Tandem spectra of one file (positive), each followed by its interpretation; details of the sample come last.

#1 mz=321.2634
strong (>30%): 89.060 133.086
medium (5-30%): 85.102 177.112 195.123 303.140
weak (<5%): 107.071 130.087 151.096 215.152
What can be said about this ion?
Likely formula C17H36O5 ([M+H]+, ion C17H37O5+). Class: Organooxygen compounds. Confidence 1.00. Elutes at 597 s.
Ranked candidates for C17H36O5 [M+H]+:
49% 2-[2-[2-(2-nonoxyethoxy)ethoxy]ethoxy]ethanol, CCCCCCCCCOCCOCCOCCOCCO
4% 2-[2-[2-[2-(7-methyloctoxy)ethoxy]ethoxy]ethoxy]ethanol, CC(C)CCCCCCOCCOCCOCCOCCO
4% 2-[2-[2-[2-(2-methyloctoxy)ethoxy]ethoxy]ethoxy]ethanol, CCCCCCC(C)COCCOCCOCCOCCO
4% 2-[2-[2-[2-(3-methyloctoxy)ethoxy]ethoxy]ethoxy]ethanol, CCCCCC(C)CCOCCOCCOCCOCCO
3% 2-[2-[2-[2-(6-methyloctoxy)ethoxy]ethoxy]ethoxy]ethanol, CCC(C)CCCCCOCCOCCOCCOCCO
36% not listed

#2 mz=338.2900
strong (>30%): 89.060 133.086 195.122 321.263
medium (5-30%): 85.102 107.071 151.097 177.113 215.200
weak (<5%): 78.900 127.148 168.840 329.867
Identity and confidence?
Likely formula C17H36O5 ([M+NH4]+, ion C17H40NO5+). Class: Organooxygen compounds. Confidence 1.00. Elutes at 597 s.
Ranked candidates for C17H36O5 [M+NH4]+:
34% 2-[2-[2-(2-nonoxyethoxy)ethoxy]ethoxy]ethanol, CCCCCCCCCOCCOCCOCCOCCO
6% 2-[2-[2-[2-(7-methyloctoxy)ethoxy]ethoxy]ethoxy]ethanol, CC(C)CCCCCCOCCOCCOCCOCCO
60% not listed

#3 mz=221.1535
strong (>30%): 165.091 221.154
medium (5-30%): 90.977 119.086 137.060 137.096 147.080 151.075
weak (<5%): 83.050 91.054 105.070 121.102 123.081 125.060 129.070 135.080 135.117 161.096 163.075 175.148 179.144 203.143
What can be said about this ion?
The ion is C14H21O2+. Confidence 1.00. Elutes at 608 s.

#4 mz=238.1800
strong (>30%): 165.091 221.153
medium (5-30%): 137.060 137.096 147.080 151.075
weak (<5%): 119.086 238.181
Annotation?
The ion is C14H24NO2+. Confidence 1.00. Elutes at 608 s.

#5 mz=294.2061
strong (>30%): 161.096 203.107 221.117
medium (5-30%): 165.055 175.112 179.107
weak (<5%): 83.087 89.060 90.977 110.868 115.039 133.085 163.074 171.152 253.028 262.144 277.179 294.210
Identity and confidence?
The ion is C17H28NO3+. Class: Benzene and substituted derivatives. Confidence 1.00. Elutes at 619 s.

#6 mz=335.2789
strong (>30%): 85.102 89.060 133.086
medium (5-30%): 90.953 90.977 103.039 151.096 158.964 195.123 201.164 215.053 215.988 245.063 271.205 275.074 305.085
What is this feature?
Likely formula C18H38O5 ([M+H]+, ion C18H39O5+). Class: Organooxygen compounds. Confidence 0.98. Elutes at 619 s.
Ranked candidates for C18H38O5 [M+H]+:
45% 2-[2-[2-(2-decoxyethoxy)ethoxy]ethoxy]ethanol, CCCCCCCCCCOCCOCCOCCOCCO
4% 2-[2-[2-[2-(3-methylnonoxy)ethoxy]ethoxy]ethoxy]ethanol, CCCCCCC(C)CCOCCOCCOCCOCCO
51% not listed

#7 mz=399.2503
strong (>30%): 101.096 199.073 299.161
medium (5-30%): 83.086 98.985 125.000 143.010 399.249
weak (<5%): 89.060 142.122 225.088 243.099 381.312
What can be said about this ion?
The ion is C18H40O7P+. Class: Organic phosphoric acids and derivatives. Confidence 1.00. Elutes at 620 s.

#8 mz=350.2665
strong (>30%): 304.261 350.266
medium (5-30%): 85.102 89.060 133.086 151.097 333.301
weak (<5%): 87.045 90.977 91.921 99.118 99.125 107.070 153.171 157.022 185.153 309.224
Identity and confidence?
The ion is C19H37NNaO3+. Another ion of the same compound would help confirm this. Confidence 0.96. Elutes at 648 s.

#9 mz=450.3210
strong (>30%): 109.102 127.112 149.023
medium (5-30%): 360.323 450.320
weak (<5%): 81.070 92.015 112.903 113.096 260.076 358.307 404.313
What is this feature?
Likely formula C26H40O5 ([M+NH4]+, ion C26H44NO5+). Class: Benzene and substituted derivatives. Confidence 0.71. Elutes at 657 s.

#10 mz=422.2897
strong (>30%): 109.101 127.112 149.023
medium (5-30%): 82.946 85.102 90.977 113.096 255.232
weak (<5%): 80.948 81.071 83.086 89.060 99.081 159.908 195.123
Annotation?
Ion formula probably C24H40NO5+. Confidence 0.86. Elutes at 658 s.

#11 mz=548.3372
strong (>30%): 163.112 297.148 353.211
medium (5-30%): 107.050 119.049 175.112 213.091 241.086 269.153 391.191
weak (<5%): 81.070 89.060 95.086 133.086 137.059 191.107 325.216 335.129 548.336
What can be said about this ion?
No confident match or formula. Elutes at 660 s.

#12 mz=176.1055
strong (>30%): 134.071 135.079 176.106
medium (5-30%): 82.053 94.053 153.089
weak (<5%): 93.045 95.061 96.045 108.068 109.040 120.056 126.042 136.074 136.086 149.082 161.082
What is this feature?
No annotation. Elutes at 665 s.

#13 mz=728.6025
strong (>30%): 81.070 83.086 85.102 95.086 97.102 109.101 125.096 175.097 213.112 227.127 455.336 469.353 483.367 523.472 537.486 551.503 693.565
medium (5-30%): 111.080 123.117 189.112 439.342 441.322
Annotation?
Likely formula C42H78O8 ([M+NH4]+, ion C42H82NO8+). Class: Glycerolipids. Confidence 0.96. Elutes at 682 s.

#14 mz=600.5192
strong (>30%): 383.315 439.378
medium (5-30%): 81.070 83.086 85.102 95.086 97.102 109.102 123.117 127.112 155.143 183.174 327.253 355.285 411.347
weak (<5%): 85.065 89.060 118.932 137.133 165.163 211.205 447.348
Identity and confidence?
Lipid: TG 32:0 (C35H66O6, [M+NH4]+). Sum composition; the individual chains are not resolved. Elutes at 700 s.

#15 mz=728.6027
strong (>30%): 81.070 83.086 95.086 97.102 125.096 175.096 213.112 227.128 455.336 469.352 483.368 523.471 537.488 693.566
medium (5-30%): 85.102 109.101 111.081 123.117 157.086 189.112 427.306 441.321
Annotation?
Likely formula C42H78O8 ([M+NH4]+, ion C42H82NO8+). Class: Glycerolipids. Confidence 0.97. Elutes at 737 s.

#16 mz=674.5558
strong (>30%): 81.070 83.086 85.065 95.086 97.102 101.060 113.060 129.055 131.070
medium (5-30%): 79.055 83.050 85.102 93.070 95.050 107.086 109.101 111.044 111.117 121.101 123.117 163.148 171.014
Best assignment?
Ion formula probably C38H76NO8+. Another ion of the same compound would help confirm this. Confidence 0.63. Elutes at 737 s.

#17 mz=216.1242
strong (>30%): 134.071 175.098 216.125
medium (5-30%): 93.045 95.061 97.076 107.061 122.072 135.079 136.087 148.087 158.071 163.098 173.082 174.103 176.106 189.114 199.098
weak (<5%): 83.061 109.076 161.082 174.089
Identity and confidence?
The ion is C11H14N5+. Confidence 1.00. Elutes at 740 s.

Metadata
MS platform: Q Exactive
Preparation in this study: Cells extracted with 20% MeOH; supernatants enriched and desalted by PPL solid phase extraction. Q Exactive, top5 DDA MS/MS, positive mode.
Sample: run type: standard; method: Q Exactive, positive mode, top5 DDA; material: standard isodomoic acid A
Study: Pseudonitzschia Cell Extracts 191228
